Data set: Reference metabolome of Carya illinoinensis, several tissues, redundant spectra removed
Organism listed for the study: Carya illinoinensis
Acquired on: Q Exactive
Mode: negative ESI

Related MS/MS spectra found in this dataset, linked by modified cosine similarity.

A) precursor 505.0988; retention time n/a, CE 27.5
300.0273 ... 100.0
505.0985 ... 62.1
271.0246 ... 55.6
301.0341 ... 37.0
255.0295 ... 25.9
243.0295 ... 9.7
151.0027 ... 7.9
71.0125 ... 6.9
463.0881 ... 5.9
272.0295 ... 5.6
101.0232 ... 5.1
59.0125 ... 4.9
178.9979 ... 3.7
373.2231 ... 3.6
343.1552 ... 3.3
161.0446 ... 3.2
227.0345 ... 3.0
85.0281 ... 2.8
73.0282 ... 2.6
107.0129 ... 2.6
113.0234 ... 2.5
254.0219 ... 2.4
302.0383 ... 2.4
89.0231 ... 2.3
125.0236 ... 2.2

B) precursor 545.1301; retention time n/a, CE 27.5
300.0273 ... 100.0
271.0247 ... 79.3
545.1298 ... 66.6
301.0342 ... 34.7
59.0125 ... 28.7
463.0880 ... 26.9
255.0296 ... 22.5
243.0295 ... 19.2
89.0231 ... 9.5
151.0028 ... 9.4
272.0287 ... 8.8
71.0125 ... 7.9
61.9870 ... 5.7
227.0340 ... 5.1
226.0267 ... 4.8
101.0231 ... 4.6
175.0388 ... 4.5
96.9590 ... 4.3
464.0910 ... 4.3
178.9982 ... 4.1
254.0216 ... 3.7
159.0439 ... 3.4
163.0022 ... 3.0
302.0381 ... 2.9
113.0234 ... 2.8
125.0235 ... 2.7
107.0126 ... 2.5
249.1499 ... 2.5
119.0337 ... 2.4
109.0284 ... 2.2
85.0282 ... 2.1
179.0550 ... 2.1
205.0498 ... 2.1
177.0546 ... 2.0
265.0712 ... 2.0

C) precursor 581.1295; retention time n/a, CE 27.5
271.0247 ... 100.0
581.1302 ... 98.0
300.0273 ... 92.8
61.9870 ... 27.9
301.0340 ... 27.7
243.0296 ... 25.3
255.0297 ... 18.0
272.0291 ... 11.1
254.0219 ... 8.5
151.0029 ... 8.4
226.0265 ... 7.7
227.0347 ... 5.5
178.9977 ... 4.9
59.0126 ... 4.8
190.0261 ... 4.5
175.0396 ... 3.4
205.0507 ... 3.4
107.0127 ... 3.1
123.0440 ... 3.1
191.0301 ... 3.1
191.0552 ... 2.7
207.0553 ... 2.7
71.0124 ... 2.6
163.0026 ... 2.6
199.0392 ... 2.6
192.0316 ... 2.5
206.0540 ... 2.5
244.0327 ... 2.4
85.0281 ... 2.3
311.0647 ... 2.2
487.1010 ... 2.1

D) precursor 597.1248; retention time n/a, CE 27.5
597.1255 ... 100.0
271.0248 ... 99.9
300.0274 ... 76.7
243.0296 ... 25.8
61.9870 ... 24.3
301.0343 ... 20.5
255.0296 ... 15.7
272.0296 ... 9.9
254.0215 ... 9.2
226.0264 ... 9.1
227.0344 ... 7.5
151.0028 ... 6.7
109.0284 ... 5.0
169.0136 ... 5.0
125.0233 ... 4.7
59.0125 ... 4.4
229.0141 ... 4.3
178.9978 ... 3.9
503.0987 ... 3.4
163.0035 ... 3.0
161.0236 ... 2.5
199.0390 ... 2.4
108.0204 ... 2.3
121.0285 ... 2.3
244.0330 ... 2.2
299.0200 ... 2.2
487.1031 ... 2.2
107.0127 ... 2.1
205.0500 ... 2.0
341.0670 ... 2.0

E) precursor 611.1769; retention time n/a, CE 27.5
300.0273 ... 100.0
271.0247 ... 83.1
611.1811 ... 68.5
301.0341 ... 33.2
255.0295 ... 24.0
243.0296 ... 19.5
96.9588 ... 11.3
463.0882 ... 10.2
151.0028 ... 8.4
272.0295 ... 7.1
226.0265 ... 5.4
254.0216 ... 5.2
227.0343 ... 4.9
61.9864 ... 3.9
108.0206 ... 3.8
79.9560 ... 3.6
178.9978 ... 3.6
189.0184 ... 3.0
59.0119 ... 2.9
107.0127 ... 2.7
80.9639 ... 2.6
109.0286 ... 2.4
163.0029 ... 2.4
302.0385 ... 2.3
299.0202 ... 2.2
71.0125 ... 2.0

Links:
A to B: +40.0313, +C3H4
A to E: +106.0781, +C8H10
A to C: +76.0307, +C6H4
A to D: +92.0260, +C6H4O

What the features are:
A: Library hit: Quercetin-3-O-glucosyl-6''-acetate; C23H22O13; [M-H]-; CC(=O)OCC1OC(Oc2c(-c3ccc(O)c(O)c3)oc3cc(O)cc(O)c3c2=O)C(O)C(O)C1O. A positional isomer or stereoisomer could give the same spectrum.
B: C26H25O13-; most likely C26H26O13 as [M-H]-. No structure assigned.
E: C31H31O13-; most likely C31H32O13 as [M-H]-. No structure assigned. Likely class: Flavonoids.
C: Ion formula C29H25O13-; adduct and structure open.
D: Ion formula C29H25O14-; adduct and structure open.
